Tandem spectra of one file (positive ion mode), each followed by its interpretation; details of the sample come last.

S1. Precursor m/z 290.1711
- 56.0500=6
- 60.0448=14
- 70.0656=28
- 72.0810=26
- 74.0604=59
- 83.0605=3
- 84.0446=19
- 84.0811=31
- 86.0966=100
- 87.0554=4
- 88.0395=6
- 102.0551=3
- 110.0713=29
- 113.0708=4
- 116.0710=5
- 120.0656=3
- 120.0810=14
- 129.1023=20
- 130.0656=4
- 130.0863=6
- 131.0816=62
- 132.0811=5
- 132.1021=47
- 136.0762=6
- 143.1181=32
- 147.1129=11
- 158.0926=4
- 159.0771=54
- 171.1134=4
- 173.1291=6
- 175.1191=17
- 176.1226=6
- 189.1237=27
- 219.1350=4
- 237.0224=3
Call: Fragments: 159.0771 C6H11N2O3+, 131.0816 C5H11N2O2+, 86.0966 C5H12N+, 74.0604 C3H8NO+. Ion C12H24N3O5+, likely [M+H]+ of C12H23N3O5; structure open. Class: Carboxylic acids and derivatives. Elutes at 43 s.
Chance of each structure for C12H23N3O5 [M+H]+: Thr-Gly-Leu, CC(C)CC(NC(=O)CNC(=O)C(N)C(C)O)C(=O)O 0.29; Thr-Gly-Ile, CCC(C)C(NC(=O)CNC(=O)C(N)C(C)O)C(=O)O 0.13; not listed 0.58

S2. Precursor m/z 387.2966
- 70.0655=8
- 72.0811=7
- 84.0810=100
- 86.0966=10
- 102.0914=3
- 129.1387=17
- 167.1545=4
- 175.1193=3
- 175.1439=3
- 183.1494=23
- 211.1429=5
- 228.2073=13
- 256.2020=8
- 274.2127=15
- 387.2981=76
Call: Fragments: 183.1494 C10H19N2O+, 129.1387 C7H17N2+, 84.0810 C5H10N+. Ion C19H39N4O4+, likely [M+H]+ of C19H38N4O4; structure open. Elutes at 39 s.

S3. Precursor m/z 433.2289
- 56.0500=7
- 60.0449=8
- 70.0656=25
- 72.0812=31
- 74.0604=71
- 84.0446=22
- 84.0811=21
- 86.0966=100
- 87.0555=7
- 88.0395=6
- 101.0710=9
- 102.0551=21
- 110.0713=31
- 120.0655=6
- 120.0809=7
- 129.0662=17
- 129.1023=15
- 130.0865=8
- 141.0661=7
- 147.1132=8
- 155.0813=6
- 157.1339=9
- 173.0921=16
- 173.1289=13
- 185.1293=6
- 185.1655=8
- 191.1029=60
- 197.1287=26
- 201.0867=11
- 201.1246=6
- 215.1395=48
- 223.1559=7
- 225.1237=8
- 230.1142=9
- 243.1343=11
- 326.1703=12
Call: Main product ions: 86.0966 C5H12N+, 74.0604 C3H8NO+. Ion C18H33N4O8+, likely [M+H]+ of C18H32N4O8; structure open. Class: Polypeptides. Elutes at 40 s.

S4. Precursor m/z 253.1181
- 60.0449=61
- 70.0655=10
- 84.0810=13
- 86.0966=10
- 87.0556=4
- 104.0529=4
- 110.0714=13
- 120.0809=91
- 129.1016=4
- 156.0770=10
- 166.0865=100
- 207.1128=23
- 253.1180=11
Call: Peaks explained: 207.1128 C11H15N2O2+, 166.0865 C9H12NO2+, 120.0809 C8H10N+, 60.0449 C2H6NO+. C12H16N2O4, seen as [M+H]+. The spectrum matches Ser-phe, NC(CO)C(=O)NC(Cc1ccccc1)C(=O)O (MSI level 2). Elutes at 42 s.

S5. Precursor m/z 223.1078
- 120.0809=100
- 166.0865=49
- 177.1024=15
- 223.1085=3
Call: The precursor loses CH2O2 (formic acid (or H2O + CO)) to 177.1024. Marker ions: 120.0809 phenylalanine immonium. Glycyl-L-phenylalanine, C11H14N2O3, [M+H]+, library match (level 2). SMILES c1ccccc1CC(NC(=O)CN)C(=O)O. Elutes at 40 s.

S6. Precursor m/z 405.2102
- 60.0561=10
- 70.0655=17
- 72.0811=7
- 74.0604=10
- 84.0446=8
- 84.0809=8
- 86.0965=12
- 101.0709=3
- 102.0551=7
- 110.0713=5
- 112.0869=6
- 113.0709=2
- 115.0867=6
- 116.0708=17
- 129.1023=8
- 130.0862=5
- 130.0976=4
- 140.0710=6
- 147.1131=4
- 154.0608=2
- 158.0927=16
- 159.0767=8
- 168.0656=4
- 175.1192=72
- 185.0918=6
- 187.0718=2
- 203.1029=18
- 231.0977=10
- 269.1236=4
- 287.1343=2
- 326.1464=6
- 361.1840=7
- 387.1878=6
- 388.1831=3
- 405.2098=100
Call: Main product ions: 203.1029 C8H15N2O4+, 175.1192 C6H15N4O2+, 116.0708 C5H10NO2+, 70.0655 C4H8N+. Ion C15H29N6O7+, likely [M+H]+ of C15H28N6O7; structure open. Elutes at 41 s.
Chance of each structure for C15H28N6O7 [M+H]+: Thr-Glu-Arg, CC(O)C(N)C(=O)NC(CCC(=O)O)C(=O)NC(CCCN=C(N)N)C(=O)O 0.50; not listed 0.50

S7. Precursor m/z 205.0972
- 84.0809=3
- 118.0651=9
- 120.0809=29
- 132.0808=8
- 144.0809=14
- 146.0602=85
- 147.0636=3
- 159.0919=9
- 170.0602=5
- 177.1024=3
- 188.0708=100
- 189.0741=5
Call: Neutral losses: H3N (ammonia) to 188.0708. Tryptophan, C11H12N2O2, [M+H]+, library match (level 2). SMILES NC(Cc1c[nH]c2ccccc12)C(=O)O Alternative with the same formula: O=C(O)CNCc1c[nH]c2ccccc12. Elutes at 41 s.

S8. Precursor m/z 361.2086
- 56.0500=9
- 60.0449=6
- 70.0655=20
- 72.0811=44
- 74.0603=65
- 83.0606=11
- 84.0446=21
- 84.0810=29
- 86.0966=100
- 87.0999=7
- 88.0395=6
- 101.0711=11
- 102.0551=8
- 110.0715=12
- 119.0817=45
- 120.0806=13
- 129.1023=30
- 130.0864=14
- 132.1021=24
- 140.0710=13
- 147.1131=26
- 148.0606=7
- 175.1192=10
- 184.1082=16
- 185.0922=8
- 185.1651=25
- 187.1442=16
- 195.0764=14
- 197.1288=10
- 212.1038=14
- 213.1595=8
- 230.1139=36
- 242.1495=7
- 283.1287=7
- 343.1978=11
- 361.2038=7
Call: Ion C15H29N4O6+, likely [M+H]+ of C15H28N4O6; structure open. Elutes at 39 s.

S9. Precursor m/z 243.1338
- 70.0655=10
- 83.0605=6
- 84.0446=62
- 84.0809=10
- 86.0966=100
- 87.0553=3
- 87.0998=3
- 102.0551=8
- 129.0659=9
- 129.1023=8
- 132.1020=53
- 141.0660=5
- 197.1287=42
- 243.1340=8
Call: Fragments: 86.0966 C5H12N+, 84.0446 C4H6NO+. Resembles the [M+H]+ spectrum of Pyroglutamylvaline (CC(C)C(NC(=O)C1CCC(=O)N1)C(=O)O, m/z 229.1183); the precursor differs by +CH2. Formula C11H18N2O4, [M+H]+. Most simply one more CH2 (methylated form or homolog), position undetermined. The link is tentative. Elutes at 37 s.

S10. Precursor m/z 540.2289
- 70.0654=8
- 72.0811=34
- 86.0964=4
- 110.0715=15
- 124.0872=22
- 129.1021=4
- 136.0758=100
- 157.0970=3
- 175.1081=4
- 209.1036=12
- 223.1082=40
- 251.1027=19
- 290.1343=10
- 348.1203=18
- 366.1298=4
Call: Fragment formulas: 223.1082 C11H15N2O3+, 136.0758 C8H10NO+. Ion C23H34N5O10+, likely [M+H]+ of C23H33N5O10; structure open. Elutes at 43 s.
Chance of each structure for C23H33N5O10 [M+H]+: CC(C)C(NC(=O)C(Cc1ccc(O)cc1)NC(=O)C(CO)NC(=O)C(N)CC(=O)O)C(=O)NCC(=O)O (in silico) 0.16; not listed 0.84

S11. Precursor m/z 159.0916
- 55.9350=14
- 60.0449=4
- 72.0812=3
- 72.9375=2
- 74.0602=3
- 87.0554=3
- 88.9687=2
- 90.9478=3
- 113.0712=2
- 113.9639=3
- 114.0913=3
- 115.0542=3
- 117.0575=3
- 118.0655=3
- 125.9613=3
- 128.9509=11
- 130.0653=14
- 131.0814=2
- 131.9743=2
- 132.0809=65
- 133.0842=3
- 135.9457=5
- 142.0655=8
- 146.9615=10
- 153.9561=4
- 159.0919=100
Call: Fragments: 142.0655 C10H8N+, 132.0809 C9H10N+, 130.0653 C9H8N+, 115.0542 C9H7+. Composition C10H11N2+; not identified further. Elutes at 44 s.

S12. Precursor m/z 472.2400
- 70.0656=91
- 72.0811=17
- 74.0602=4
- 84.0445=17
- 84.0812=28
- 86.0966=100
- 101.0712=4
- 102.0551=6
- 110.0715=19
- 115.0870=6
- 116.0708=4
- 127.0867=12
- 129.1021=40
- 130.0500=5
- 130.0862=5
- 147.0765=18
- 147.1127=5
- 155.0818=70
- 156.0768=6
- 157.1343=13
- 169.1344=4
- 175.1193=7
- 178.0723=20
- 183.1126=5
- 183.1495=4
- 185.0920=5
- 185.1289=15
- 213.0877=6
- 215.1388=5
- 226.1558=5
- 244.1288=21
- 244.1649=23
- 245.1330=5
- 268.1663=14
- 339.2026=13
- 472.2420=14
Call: Ion C20H34N5O8+, likely [M+H]+ of C20H33N5O8; structure open. Elutes at 43 s.

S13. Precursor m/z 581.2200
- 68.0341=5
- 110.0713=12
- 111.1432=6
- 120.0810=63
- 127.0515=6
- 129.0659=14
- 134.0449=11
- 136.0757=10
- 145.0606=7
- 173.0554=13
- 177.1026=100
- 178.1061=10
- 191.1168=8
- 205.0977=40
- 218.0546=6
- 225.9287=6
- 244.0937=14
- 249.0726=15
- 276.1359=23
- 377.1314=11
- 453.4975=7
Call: Assigned ions: 205.0977 C11H13N2O2+, 177.1026 C10H13N2O+, 129.0659 C5H9N2O2+, 120.0810 C8H10N+. Ion C24H33N6O11+, likely [M+H]+ of C24H32N6O11; structure open. Elutes at 47 s.
Chance of each structure for C24H32N6O11 [M+H]+: CC(NC(=O)C(Cc1ccccc1)NC(=O)CN)C(=O)NCC(=O)NC(CC(=O)O)C(=O)NC(CC(=O)O)C(=O)O (in silico) 0.14; not listed 0.86

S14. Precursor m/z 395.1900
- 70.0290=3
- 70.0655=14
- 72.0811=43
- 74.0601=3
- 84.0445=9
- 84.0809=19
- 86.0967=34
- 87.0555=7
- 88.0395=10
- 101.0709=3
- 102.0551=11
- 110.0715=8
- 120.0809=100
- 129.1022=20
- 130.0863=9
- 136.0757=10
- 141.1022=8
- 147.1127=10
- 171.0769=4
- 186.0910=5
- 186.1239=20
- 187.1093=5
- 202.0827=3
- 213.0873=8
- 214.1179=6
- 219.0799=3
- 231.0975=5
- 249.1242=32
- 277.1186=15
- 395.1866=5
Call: Composition C16H28N4NaO6+; not identified further. This ion alone may not settle the call. Elutes at 50 s.

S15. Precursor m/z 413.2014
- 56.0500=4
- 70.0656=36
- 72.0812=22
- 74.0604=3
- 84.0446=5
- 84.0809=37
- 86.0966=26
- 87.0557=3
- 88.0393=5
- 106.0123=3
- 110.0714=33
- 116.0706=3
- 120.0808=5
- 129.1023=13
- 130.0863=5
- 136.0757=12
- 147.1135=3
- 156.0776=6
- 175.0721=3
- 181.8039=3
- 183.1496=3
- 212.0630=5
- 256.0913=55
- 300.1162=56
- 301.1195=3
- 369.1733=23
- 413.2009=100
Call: Main product ions: 300.1162 C10H19N3NaO6+, 256.0913 C8H15N3NaO5+. Ion C16H30N4NaO7+, likely [M+Na]+ of C16H30N4O7; structure open. Elutes at 47 s.

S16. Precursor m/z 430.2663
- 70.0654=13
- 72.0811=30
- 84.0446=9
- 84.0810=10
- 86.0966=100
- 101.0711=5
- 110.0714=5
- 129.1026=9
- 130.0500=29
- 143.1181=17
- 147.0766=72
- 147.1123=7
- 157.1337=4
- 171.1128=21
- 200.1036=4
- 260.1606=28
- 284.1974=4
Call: Peaks explained: 147.0766 C5H11N2O3+, 86.0966 C5H12N+, 72.0811 C4H10N+. Ion C19H36N5O6+, likely [M+H]+ of C19H35N5O6; structure open. Elutes at 50 s.

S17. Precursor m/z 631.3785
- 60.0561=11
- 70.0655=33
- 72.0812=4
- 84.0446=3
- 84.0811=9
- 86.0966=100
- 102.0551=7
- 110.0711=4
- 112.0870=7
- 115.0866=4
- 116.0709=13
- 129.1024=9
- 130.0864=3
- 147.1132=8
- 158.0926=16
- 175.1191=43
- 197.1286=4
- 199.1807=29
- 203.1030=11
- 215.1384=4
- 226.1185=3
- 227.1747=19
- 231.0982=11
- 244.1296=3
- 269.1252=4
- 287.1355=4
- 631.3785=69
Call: Fragments: 199.1807 C11H23N2O+, 175.1191 C6H15N4O2+, 158.0926 C6H12N3O2+, 116.0709 C5H10NO2+, 86.0966 C5H12N+, 70.0655 C4H8N+. Composition C27H51N8O9+; not identified further. Class: Polypeptides. Elutes at 40 s.

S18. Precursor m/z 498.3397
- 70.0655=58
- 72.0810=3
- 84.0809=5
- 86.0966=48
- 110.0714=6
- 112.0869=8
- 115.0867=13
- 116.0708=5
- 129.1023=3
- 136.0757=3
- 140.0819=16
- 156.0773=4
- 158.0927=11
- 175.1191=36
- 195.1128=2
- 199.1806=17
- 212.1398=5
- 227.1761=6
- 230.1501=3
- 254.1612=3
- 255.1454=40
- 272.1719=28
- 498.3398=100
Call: Fragments: 86.0966 C5H12N+, 70.0655 C4H8N+. Composition C23H44N7O5+; not identified further. Elutes at 38 s.

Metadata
Organism or sample type: Mus musculus
Mass spectrometer: Q Exactive
This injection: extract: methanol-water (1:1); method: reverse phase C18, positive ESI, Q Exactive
Data set: ABX 3D Mouse Plates 1-16
Repository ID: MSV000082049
